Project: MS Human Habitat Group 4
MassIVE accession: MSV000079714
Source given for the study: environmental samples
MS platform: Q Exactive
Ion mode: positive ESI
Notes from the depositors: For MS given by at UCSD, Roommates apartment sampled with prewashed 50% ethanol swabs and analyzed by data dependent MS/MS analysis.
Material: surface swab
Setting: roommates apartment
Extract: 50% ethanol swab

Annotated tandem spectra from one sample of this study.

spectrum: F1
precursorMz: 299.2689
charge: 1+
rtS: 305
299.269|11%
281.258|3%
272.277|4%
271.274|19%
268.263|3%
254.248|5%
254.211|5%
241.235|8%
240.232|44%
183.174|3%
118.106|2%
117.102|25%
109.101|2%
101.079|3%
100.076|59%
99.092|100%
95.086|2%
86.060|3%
The ion is C17H35N2O2+. (p = 1.00).
Peak assignments: 99.092 C5H11N2+; 100.076 C5H10NO+; 117.102 C5H13N2O+; 240.232 C15H30NO+; 254.211 C15H28NO2+; 254.248 C16H32NO+; 271.274 C16H35N2O+; 299.269 precursor

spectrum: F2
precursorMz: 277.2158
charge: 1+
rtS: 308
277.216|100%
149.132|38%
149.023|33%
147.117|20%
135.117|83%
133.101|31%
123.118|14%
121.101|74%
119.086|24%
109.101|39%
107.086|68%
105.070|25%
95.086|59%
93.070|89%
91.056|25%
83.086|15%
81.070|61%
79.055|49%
The ion is C18H29O2+. (p = 1.00).
Peak assignments: 79.055 C6H7+; 81.070 C6H9+; 83.086 C6H11+; 93.070 C7H9+; 95.086 C7H11+; 105.070 C8H9+; 107.086 C8H11+; 109.101 C8H13+; 119.086 C9H11+; 121.101 C9H13+; 135.117 C10H15+; 147.117 C11H15+; 149.132 C11H17+; 277.216 precursor

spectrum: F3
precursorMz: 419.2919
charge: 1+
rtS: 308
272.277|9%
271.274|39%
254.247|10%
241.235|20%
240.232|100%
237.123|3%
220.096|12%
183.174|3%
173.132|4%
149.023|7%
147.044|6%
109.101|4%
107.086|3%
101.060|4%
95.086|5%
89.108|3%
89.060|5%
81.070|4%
Unassigned.

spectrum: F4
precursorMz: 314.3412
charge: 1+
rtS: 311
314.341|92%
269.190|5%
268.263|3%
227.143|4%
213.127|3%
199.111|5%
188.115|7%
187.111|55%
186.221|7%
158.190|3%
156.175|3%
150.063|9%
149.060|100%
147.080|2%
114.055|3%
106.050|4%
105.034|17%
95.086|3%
Unknown.

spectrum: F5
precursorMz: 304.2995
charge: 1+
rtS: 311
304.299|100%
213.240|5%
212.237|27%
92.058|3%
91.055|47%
[M]+ of C21H38N: Benzododecinium, CCCCCCCCCCCC[N+](C)(C)Cc1ccccc1, or an isomer much like it. (p = 0.96).
Candidates for C21H38N [M]+, with the chance of each: 0.96 Benzododecinium, CCCCCCCCCCCC[N+](C)(C)Cc1ccccc1; 0.04 none of these
Peak assignments: 91.055 C7H7+; 212.237 C14H30N+; 304.299 precursor

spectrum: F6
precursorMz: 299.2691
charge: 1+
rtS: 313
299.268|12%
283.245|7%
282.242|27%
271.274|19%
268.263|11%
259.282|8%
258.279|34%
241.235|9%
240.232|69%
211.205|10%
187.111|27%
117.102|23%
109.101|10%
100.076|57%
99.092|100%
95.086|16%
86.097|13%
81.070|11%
C17H35N2O2+; most likely C17H34N2O2 as [M+H]+. No structure assigned. (p = 0.87).
Candidates for C17H34N2O2 [M+H]+, with the chance of each: 0.08 CCCCCCCCCCCC(=O)NCCCN(C)C=O (in silico); 0.03 CCCCCCCCCCCC(=O)NCCCCNC=O (in silico); 0.89 none of these
Peak assignments: 81.070 C6H9+; 86.097 C5H12N+; 95.086 C7H11+; 99.092 C5H11N2+; 100.076 C5H10NO+; 109.101 C8H13+; 117.102 C5H13N2O+; 211.205 C14H27O+; 240.232 C15H30NO+; 271.274 C16H35N2O+; 282.242 C17H32NO2+; 299.268 precursor

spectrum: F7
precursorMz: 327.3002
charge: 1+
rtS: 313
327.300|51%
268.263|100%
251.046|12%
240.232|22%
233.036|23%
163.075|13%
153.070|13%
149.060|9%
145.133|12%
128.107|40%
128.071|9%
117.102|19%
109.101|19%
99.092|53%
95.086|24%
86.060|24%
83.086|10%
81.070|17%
Best ion formula, uncertain: C19H39N2O2+. (p = 0.76).
Peak assignments: 81.070 C6H9+; 83.086 C6H11+; 86.060 C4H8NO+; 95.086 C7H11+; 99.092 C5H11N2+; 109.101 C8H13+; 117.102 C5H13N2O+; 128.071 C6H10NO2+; 128.107 C7H14NO+; 145.133 C7H17N2O+; 240.232 C15H30NO+; 268.263 C17H34NO+; 327.300 precursor

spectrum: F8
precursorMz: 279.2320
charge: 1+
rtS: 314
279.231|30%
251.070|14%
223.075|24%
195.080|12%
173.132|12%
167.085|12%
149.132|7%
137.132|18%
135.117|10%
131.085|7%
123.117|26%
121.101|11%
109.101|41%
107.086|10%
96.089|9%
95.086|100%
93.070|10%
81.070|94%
The ion is C18H31O2+. Likely class: Fatty Acyls. (p = 1.00).
Peak assignments: 81.070 C6H9+; 93.070 C7H9+; 95.086 C7H11+; 107.086 C8H11+; 109.101 C8H13+; 121.101 C9H13+; 123.117 C9H15+; 131.085 C10H11+; 135.117 C10H15+; 137.132 C10H17+; 149.132 C11H17+; 279.231 precursor

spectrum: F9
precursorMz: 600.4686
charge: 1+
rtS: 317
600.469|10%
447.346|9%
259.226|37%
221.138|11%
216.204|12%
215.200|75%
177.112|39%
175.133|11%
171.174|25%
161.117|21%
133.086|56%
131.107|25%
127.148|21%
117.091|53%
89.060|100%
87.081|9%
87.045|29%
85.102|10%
C30H66NO10+; most likely C30H62O10 as [M+NH4]+. No structure assigned. (p = 0.98).
Candidates for C30H62O10 [M+NH4]+, with the chance of each: 0.13 CCCCCCCCCOCCOCCOCCOCCOCCOCCOCCOCCOCCOC(C)C (in silico); 0.87 none of these
Peak assignments: 85.102 C6H13+; 87.045 C4H7O2+; 87.081 C5H11O+; 89.060 C4H9O2+; 117.091 C6H13O2+; 127.148 C9H19+; 131.107 C7H15O2+; 161.117 C8H17O3+; 171.174 C11H23O+; 175.133 C9H19O3+; 177.112 C8H17O4+; 215.200 C13H27O2+; 221.138 C10H21O5+; 259.226 C15H31O3+; 600.469 precursor

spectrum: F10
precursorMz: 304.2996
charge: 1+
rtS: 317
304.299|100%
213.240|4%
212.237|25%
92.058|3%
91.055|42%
[M]+ of C21H38N: Benzododecinium, CCCCCCCCCCCC[N+](C)(C)Cc1ccccc1, or an isomer much like it. Likely class: Benzene and substituted derivatives. (p = 0.96).
Candidates for C21H38N [M]+, with the chance of each: 0.96 Benzododecinium, CCCCCCCCCCCC[N+](C)(C)Cc1ccccc1; 0.04 none of these
Peak assignments: 91.055 C7H7+; 212.237 C14H30N+; 304.299 precursor

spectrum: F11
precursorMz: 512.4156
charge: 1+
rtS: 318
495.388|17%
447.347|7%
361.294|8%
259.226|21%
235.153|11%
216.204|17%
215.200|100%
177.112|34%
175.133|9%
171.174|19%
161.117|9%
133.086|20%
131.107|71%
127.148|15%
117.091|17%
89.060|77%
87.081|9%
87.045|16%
C26H58NO8+; most likely C26H54O8 as [M+NH4]+. No structure assigned. (p = 0.99).
Peak assignments: 87.045 C4H7O2+; 87.081 C5H11O+; 89.060 C4H9O2+; 117.091 C6H13O2+; 127.148 C9H19+; 131.107 C7H15O2+; 161.117 C8H17O3+; 171.174 C11H23O+; 175.133 C9H19O3+; 177.112 C8H17O4+; 215.200 C13H27O2+; 235.153 C11H23O5+; 259.226 C15H31O3+; 495.388 C26H55O8+

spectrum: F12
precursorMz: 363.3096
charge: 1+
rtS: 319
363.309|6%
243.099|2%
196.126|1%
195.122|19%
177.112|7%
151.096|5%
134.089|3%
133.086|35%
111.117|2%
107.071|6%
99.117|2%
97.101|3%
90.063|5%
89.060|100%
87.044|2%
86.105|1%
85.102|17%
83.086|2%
The ion is C20H43O5+. Likely class: Organooxygen compounds. (p = 1.00).
Peak assignments: 85.102 C6H13+; 107.071 C4H11O3+; 151.096 C6H15O4+; 195.122 C8H19O5+; 363.309 precursor
